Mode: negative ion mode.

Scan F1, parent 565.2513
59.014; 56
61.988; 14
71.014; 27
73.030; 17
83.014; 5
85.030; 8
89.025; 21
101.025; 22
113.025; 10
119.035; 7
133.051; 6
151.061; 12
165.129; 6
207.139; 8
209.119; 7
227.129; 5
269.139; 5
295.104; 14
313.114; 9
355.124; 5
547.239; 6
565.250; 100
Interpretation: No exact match. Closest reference: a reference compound, CC12CCC(C(OC3OC(COC4OCC(O)(CO)C4O)C(O)C(O)C3O)C1)C(C)(C)O2 ([M+HCOO]- 509.2240), shifted by +56.0262 (+C3H4O). Likely C24H40O12, observed as [M+HCOO]-. The link is tentative. Collision energy 27.5.
Assigned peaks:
- m/z 59.014 C2H3O2-
- m/z 71.014 C3H3O2-
- m/z 73.030 C3H5O2-
- m/z 83.014 C4H3O2-
- m/z 85.030 C4H5O2-
- m/z 89.025 C3H5O3-
- m/z 101.025 C4H5O3-
- m/z 113.025 C5H5O3-
- m/z 119.035 C4H7O4-
- m/z 565.250 precursor

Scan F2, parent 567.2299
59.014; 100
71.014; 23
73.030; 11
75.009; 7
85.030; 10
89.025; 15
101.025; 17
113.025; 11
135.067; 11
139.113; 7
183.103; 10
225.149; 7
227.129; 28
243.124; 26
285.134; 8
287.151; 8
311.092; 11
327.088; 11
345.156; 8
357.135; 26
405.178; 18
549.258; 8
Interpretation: Likely formula C24H40O15 ([M-H]-, ion C24H39O15-). Collision energy 27.5.
Assigned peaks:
- m/z 59.014 C2H3O2-
- m/z 71.014 C3H3O2-
- m/z 73.030 C3H5O2-
- m/z 75.009 C2H3O3-
- m/z 85.030 C4H5O2-
- m/z 89.025 C3H5O3-
- m/z 101.025 C4H5O3-
- m/z 113.025 C5H5O3-
- m/z 135.067 C5H11O4-
- m/z 139.113 C9H15O-
- m/z 183.103 C10H15O3-
- m/z 225.149 C13H21O3-
- m/z 227.129 C12H19O4-
- m/z 243.124 C12H19O5-
- m/z 285.134 C14H21O6-
- m/z 287.151 C14H23O6-
- m/z 311.092 C18H15O5-
- m/z 345.156 C16H25O8-

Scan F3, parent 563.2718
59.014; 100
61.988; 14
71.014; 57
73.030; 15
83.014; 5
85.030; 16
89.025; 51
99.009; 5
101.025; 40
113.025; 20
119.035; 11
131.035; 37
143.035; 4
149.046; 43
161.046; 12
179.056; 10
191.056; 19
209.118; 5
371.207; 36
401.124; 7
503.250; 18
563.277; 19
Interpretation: Composition C26H43O13-; not identified further. Collision energy 27.5.
Assigned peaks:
- m/z 59.014 C2H3O2-
- m/z 71.014 C3H3O2-
- m/z 73.030 C3H5O2-
- m/z 83.014 C4H3O2-
- m/z 85.030 C4H5O2-
- m/z 89.025 C3H5O3-
- m/z 99.009 C4H3O3-
- m/z 101.025 C4H5O3-
- m/z 113.025 C5H5O3-
- m/z 119.035 C4H7O4-
- m/z 131.035 C5H7O4-
- m/z 143.035 C6H7O4-
- m/z 149.046 C5H9O5-
- m/z 161.046 C6H9O5-
- m/z 179.056 C6H11O6-
- m/z 191.056 C7H11O6-
- m/z 209.118 C12H17O3-
- m/z 371.207 C19H31O7-
- m/z 503.250 C24H39O11- (loss of C2H4O2)
- m/z 563.277 precursor

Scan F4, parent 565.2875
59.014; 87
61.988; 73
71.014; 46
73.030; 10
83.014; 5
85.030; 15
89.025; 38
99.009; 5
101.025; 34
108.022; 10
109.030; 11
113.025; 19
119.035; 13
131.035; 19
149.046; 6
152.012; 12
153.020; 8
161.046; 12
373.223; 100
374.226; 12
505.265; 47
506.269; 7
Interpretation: Composition C26H45O13-; not identified further. Collision energy 27.5.
Assigned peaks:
- m/z 59.014 C2H3O2-
- m/z 71.014 C3H3O2-
- m/z 73.030 C3H5O2-
- m/z 83.014 C4H3O2-
- m/z 85.030 C4H5O2-
- m/z 89.025 C3H5O3-
- m/z 99.009 C4H3O3-
- m/z 101.025 C4H5O3-
- m/z 108.022 C6H4O2-•
- m/z 109.030 C6H5O2-
- m/z 113.025 C5H5O3-
- m/z 119.035 C4H7O4-
- m/z 131.035 C5H7O4-
- m/z 149.046 C5H9O5-
- m/z 152.012 C7H4O4-•
- m/z 153.020 C7H5O4-
- m/z 161.046 C6H9O5-
- m/z 373.223 C19H33O7-
- m/z 505.265 C24H41O11- (loss of C2H4O2)

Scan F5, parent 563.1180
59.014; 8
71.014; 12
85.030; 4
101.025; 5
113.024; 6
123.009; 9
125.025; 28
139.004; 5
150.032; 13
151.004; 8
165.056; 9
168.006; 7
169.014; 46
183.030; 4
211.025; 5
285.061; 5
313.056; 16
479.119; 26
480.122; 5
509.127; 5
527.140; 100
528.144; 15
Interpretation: Likely formula C23H28O14 ([M+Cl]-, ion C23H28ClO14-). Collision energy 27.5.
Assigned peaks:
- m/z 59.014 C2H3O2-
- m/z 71.014 C3H3O2-
- m/z 85.030 C4H5O2-
- m/z 101.025 C4H5O3-
- m/z 113.024 C5H5O3-
- m/z 125.025 C6H5O3-
- m/z 150.032 C8H6O3-•
- m/z 165.056 C9H9O3-
- m/z 169.014 C7H5O5-
- m/z 183.030 C8H7O5-
- m/z 211.025 C9H7O6-
- m/z 285.061 C12H13O8-
- m/z 313.056 C13H13O9-
- m/z 479.119 C22H23O12- (loss of CH5ClO2)
- m/z 527.140 C23H27O14- (loss of HCl)
Possible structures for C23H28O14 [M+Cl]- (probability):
- COc1cc(C(O)C(CO)OC2OC(COC(=O)c3cc(O)c(O)c(O)c3)C(O)C(O)C2O)ccc1O: 0.06
- Debenzoylgalloylpaeoniflorin, CC12CC3(O)OC(O1)C1(CO)C3CC21OC1OC(COC(=O)c2cc(O)c(O)c(O)c2)C(O)C(O)C1O: 0.06
- COc1cc(C(O)C(O)CO)ccc1OC1OC(COC(=O)c2cc(O)c(O)c(O)c2)C(O)C(O)C1O (in silico): 0.03
- something else: 0.85

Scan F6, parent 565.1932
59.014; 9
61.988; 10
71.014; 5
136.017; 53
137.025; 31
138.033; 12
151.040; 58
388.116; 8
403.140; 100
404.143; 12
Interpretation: Likely formula C27H34O13 ([M-H]-, ion C27H33O13-). Collision energy 27.5.
Assigned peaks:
- m/z 59.014 C2H3O2-
- m/z 71.014 C3H3O2-
- m/z 136.017 C7H4O3-•
- m/z 137.025 C7H5O3-
- m/z 138.033 C7H6O3-•
- m/z 151.040 C8H7O3-
- m/z 403.140 C21H23O8-

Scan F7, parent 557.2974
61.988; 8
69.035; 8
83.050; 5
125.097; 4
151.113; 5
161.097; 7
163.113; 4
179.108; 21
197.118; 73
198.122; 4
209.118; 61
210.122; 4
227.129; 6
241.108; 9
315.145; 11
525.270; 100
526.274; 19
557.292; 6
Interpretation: Likely formula C28H46O11 ([M-H]-, ion C28H45O11-). Collision energy 27.5.
Assigned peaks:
- m/z 69.035 C4H5O-
- m/z 83.050 C5H7O-
- m/z 125.097 C8H13O-
- m/z 151.113 C10H15O-
- m/z 161.097 C11H13O-
- m/z 163.113 C11H15O-
- m/z 179.108 C11H15O2-
- m/z 197.118 C11H17O3-
- m/z 209.118 C12H17O3-
- m/z 227.129 C12H19O4-
- m/z 241.108 C12H17O5-
- m/z 315.145 C15H23O7-
- m/z 525.270 C27H41O10- (loss of CH4O)
- m/z 557.292 precursor

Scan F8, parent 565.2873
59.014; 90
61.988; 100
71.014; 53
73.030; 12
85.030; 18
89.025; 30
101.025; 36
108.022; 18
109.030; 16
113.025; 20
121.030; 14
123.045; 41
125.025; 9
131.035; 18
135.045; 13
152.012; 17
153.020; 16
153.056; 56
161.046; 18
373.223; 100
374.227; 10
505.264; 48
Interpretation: Composition C26H45O13-; not identified further. Collision energy 27.5.
Assigned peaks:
- m/z 59.014 C2H3O2-
- m/z 71.014 C3H3O2-
- m/z 73.030 C3H5O2-
- m/z 85.030 C4H5O2-
- m/z 89.025 C3H5O3-
- m/z 101.025 C4H5O3-
- m/z 108.022 C6H4O2-•
- m/z 109.030 C6H5O2-
- m/z 113.025 C5H5O3-
- m/z 121.030 C7H5O2-
- m/z 123.045 C7H7O2-
- m/z 125.025 C6H5O3-
- m/z 131.035 C5H7O4-
- m/z 135.045 C8H7O2-
- m/z 152.012 C7H4O4-•
- m/z 153.020 C7H5O4-
- m/z 153.056 C8H9O3-
- m/z 161.046 C6H9O5-
- m/z 373.223 C19H33O7-
- m/z 505.264 C24H41O11- (loss of C2H4O2)

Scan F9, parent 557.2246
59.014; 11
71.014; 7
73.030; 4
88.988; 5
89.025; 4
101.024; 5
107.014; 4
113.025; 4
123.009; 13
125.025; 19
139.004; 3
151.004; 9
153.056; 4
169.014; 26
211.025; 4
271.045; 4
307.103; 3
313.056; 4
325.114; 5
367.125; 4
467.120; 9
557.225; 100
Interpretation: Likely formula C26H38O13 ([M-H]-, ion C26H37O13-). Collision energy 27.5.
Assigned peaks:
- m/z 59.014 C2H3O2-
- m/z 71.014 C3H3O2-
- m/z 73.030 C3H5O2-
- m/z 88.988 C2HO4-
- m/z 89.025 C3H5O3-
- m/z 101.024 C4H5O3-
- m/z 113.025 C5H5O3-
- m/z 125.025 C6H5O3-
- m/z 153.056 C8H9O3-
- m/z 169.014 C7H5O5-
- m/z 211.025 C9H7O6-
- m/z 307.103 C12H19O9-
- m/z 313.056 C13H13O9-
- m/z 325.114 C12H21O10-
- m/z 367.125 C14H23O11-
- m/z 557.225 precursor

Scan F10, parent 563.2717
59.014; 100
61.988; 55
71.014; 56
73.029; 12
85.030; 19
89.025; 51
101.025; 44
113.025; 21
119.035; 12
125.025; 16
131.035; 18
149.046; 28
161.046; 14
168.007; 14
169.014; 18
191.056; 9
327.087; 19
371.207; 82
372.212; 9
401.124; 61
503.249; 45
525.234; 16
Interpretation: Composition C26H43O13-; not identified further. Collision energy 27.5.
Assigned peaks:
- m/z 59.014 C2H3O2-
- m/z 71.014 C3H3O2-
- m/z 73.029 C3H5O2-
- m/z 85.030 C4H5O2-
- m/z 89.025 C3H5O3-
- m/z 101.025 C4H5O3-
- m/z 113.025 C5H5O3-
- m/z 119.035 C4H7O4-
- m/z 125.025 C6H5O3-
- m/z 131.035 C5H7O4-
- m/z 149.046 C5H9O5-
- m/z 161.046 C6H9O5-
- m/z 168.007 C7H4O5-•
- m/z 169.014 C7H5O5-
- m/z 191.056 C7H11O6-
- m/z 371.207 C19H31O7-
- m/z 503.249 C24H39O11- (loss of C2H4O2)

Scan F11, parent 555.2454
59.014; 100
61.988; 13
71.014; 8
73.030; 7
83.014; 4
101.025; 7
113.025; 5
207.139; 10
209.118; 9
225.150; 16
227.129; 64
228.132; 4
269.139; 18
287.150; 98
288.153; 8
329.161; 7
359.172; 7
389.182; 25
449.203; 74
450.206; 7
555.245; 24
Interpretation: Composition C27H39O12-; not identified further. Collision energy 27.5.
Assigned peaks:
- m/z 59.014 C2H3O2-
- m/z 71.014 C3H3O2-
- m/z 73.030 C3H5O2-
- m/z 83.014 C4H3O2-
- m/z 101.025 C4H5O3-
- m/z 113.025 C5H5O3-
- m/z 207.139 C13H19O2-
- m/z 209.118 C12H17O3-
- m/z 225.150 C13H21O3-
- m/z 227.129 C12H19O4-
- m/z 269.139 C14H21O5-
- m/z 287.150 C14H23O6-
- m/z 329.161 C16H25O7-
- m/z 359.172 C17H27O8-
- m/z 389.182 C18H29O9-
- m/z 449.203 C20H33O11-
- m/z 555.245 precursor

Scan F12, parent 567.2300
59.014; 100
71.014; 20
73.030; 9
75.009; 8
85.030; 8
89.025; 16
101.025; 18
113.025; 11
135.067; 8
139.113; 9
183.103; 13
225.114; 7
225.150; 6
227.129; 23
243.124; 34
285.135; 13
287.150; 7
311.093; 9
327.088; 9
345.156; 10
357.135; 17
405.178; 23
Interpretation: Likely formula C24H40O15 ([M-H]-, ion C24H39O15-). Collision energy 27.5.
Assigned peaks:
- m/z 59.014 C2H3O2-
- m/z 71.014 C3H3O2-
- m/z 73.030 C3H5O2-
- m/z 75.009 C2H3O3-
- m/z 85.030 C4H5O2-
- m/z 89.025 C3H5O3-
- m/z 101.025 C4H5O3-
- m/z 113.025 C5H5O3-
- m/z 135.067 C5H11O4-
- m/z 139.113 C9H15O-
- m/z 183.103 C10H15O3-
- m/z 225.114 C12H17O4-
- m/z 225.150 C13H21O3-
- m/z 227.129 C12H19O4-
- m/z 243.124 C12H19O5-
- m/z 285.135 C14H21O6-
- m/z 287.150 C14H23O6-
- m/z 311.093 C18H15O5-
- m/z 345.156 C16H25O8-
- m/z 405.178 C18H29O10-

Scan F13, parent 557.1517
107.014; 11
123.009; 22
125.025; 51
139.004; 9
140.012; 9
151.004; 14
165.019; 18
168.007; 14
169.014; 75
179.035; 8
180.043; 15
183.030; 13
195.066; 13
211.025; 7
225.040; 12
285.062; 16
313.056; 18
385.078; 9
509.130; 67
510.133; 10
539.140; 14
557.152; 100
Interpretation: Likely formula C24H30O15 ([M-H]-, ion C24H29O15-). Collision energy 27.5.
Assigned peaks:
- m/z 125.025 C6H5O3-
- m/z 140.012 C6H4O4-•
- m/z 165.019 C8H5O4-
- m/z 168.007 C7H4O5-•
- m/z 169.014 C7H5O5-
- m/z 179.035 C9H7O4-
- m/z 180.043 C9H8O4-•
- m/z 183.030 C8H7O5-
- m/z 195.066 C10H11O4-
- m/z 211.025 C9H7O6-
- m/z 225.040 C10H9O6-
- m/z 285.062 C12H13O8-
- m/z 313.056 C13H13O9-
- m/z 385.078 C16H17O11-
- m/z 509.130 C23H25O13- (loss of CH4O2)
- m/z 539.140 C24H27O14- (loss of H2O)
- m/z 557.152 precursor

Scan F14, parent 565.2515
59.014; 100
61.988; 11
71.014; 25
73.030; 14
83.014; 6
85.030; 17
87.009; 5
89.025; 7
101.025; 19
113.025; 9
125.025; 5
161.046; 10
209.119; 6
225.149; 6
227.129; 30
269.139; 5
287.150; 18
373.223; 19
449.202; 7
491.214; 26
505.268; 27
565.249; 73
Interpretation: Composition C25H41O14-; not identified further. Collision energy 27.5.
Assigned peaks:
- m/z 59.014 C2H3O2-
- m/z 71.014 C3H3O2-
- m/z 73.030 C3H5O2-
- m/z 83.014 C4H3O2-
- m/z 85.030 C4H5O2-
- m/z 87.009 C3H3O3-
- m/z 89.025 C3H5O3-
- m/z 101.025 C4H5O3-
- m/z 113.025 C5H5O3-
- m/z 125.025 C6H5O3-
- m/z 161.046 C6H9O5-
- m/z 209.119 C12H17O3-
- m/z 225.149 C13H21O3-
- m/z 227.129 C12H19O4-
- m/z 269.139 C14H21O5-
- m/z 287.150 C14H23O6-
- m/z 373.223 C19H33O7-
- m/z 449.202 C20H33O11-
- m/z 491.214 C22H35O12- (loss of C3H6O2)
- m/z 565.249 precursor

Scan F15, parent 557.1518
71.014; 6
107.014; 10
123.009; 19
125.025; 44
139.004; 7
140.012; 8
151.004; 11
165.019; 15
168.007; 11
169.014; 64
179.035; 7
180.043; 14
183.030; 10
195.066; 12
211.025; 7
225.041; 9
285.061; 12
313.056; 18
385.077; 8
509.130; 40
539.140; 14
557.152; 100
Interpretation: Likely formula C24H30O15 ([M-H]-, ion C24H29O15-). Collision energy 27.5.
Assigned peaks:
- m/z 71.014 C3H3O2-
- m/z 125.025 C6H5O3-
- m/z 140.012 C6H4O4-•
- m/z 165.019 C8H5O4-
- m/z 168.007 C7H4O5-•
- m/z 169.014 C7H5O5-
- m/z 179.035 C9H7O4-
- m/z 180.043 C9H8O4-•
- m/z 183.030 C8H7O5-
- m/z 195.066 C10H11O4-
- m/z 211.025 C9H7O6-
- m/z 225.041 C10H9O6-
- m/z 285.061 C12H13O8-
- m/z 313.056 C13H13O9-
- m/z 385.077 C16H17O11-
- m/z 509.130 C23H25O13- (loss of CH4O2)
- m/z 539.140 C24H27O14- (loss of H2O)
- m/z 557.152 precursor

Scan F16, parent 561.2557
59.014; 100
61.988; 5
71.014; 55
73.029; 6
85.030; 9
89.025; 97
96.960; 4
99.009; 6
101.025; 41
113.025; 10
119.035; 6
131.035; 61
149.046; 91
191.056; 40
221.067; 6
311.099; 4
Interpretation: Composition C26H41O13-; not identified further. Collision energy 27.5.
Assigned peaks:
- m/z 59.014 C2H3O2-
- m/z 71.014 C3H3O2-
- m/z 73.029 C3H5O2-
- m/z 85.030 C4H5O2-
- m/z 89.025 C3H5O3-
- m/z 99.009 C4H3O3-
- m/z 101.025 C4H5O3-
- m/z 113.025 C5H5O3-
- m/z 119.035 C4H7O4-
- m/z 131.035 C5H7O4-
- m/z 149.046 C5H9O5-
- m/z 191.056 C7H11O6-
- m/z 221.067 C8H13O7-
- m/z 311.099 C11H19O10-

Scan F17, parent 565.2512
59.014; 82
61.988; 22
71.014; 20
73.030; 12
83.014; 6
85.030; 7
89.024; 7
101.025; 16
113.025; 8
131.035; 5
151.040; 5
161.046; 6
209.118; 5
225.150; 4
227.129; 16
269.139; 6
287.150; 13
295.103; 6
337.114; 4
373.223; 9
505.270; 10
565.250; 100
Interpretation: Composition C25H41O14-; not identified further. Collision energy 27.5.
Assigned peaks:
- m/z 59.014 C2H3O2-
- m/z 71.014 C3H3O2-
- m/z 73.030 C3H5O2-
- m/z 83.014 C4H3O2-
- m/z 85.030 C4H5O2-
- m/z 89.024 C3H5O3-
- m/z 101.025 C4H5O3-
- m/z 113.025 C5H5O3-
- m/z 131.035 C5H7O4-
- m/z 151.040 C8H7O3-
- m/z 161.046 C6H9O5-
- m/z 209.118 C12H17O3-
- m/z 225.150 C13H21O3-
- m/z 227.129 C12H19O4-
- m/z 269.139 C14H21O5-
- m/z 287.150 C14H23O6-
- m/z 295.103 C11H19O9-
- m/z 337.114 C13H21O10-
- m/z 373.223 C19H33O7-
- m/z 565.250 precursor

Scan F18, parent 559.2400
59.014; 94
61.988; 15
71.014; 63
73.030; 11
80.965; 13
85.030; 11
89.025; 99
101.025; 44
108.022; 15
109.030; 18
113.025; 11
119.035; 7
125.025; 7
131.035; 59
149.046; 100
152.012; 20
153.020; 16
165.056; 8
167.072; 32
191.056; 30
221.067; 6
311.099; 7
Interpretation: Composition C26H39O13-; not identified further. Collision energy 27.5.
Assigned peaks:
- m/z 59.014 C2H3O2-
- m/z 71.014 C3H3O2-
- m/z 73.030 C3H5O2-
- m/z 85.030 C4H5O2-
- m/z 89.025 C3H5O3-
- m/z 101.025 C4H5O3-
- m/z 108.022 C6H4O2-•
- m/z 109.030 C6H5O2-
- m/z 113.025 C5H5O3-
- m/z 119.035 C4H7O4-
- m/z 125.025 C6H5O3-
- m/z 131.035 C5H7O4-
- m/z 149.046 C5H9O5-
- m/z 152.012 C7H4O4-•
- m/z 153.020 C7H5O4-
- m/z 165.056 C9H9O3-
- m/z 167.072 C9H11O3-
- m/z 191.056 C7H11O6-
- m/z 221.067 C8H13O7-
- m/z 311.099 C11H19O10-

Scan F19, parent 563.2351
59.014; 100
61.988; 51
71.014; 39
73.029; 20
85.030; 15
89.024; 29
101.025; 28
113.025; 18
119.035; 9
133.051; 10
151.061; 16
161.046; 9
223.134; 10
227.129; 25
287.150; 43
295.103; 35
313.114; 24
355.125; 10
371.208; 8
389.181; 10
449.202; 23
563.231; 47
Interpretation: Composition C25H39O14-; not identified further. Collision energy 27.5.
Assigned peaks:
- m/z 59.014 C2H3O2-
- m/z 71.014 C3H3O2-
- m/z 73.029 C3H5O2-
- m/z 85.030 C4H5O2-
- m/z 89.024 C3H5O3-
- m/z 101.025 C4H5O3-
- m/z 113.025 C5H5O3-
- m/z 119.035 C4H7O4-
- m/z 133.051 C5H9O4-
- m/z 151.061 C5H11O5-
- m/z 161.046 C6H9O5-
- m/z 223.134 C13H19O3-
- m/z 227.129 C12H19O4-
- m/z 287.150 C14H23O6-
- m/z 295.103 C11H19O9-
- m/z 313.114 C11H21O10-
- m/z 355.125 C13H23O11-
- m/z 371.208 C19H31O7-
- m/z 389.181 C18H29O9-
- m/z 449.202 C20H33O11-
- m/z 563.231 precursor

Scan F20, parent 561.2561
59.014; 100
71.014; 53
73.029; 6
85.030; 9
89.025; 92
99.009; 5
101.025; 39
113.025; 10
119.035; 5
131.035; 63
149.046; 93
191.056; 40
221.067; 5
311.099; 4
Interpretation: Composition C26H41O13-; not identified further. Collision energy 27.5.
Assigned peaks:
- m/z 59.014 C2H3O2-
- m/z 71.014 C3H3O2-
- m/z 73.029 C3H5O2-
- m/z 85.030 C4H5O2-
- m/z 89.025 C3H5O3-
- m/z 99.009 C4H3O3-
- m/z 101.025 C4H5O3-
- m/z 113.025 C5H5O3-
- m/z 119.035 C4H7O4-
- m/z 131.035 C5H7O4-
- m/z 149.046 C5H9O5-
- m/z 191.056 C7H11O6-
- m/z 221.067 C8H13O7-
- m/z 311.099 C11H19O10-

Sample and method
Species named by the depositors: Quercus aliena var. acutiserrata
Instrument: Q Exactive
Project: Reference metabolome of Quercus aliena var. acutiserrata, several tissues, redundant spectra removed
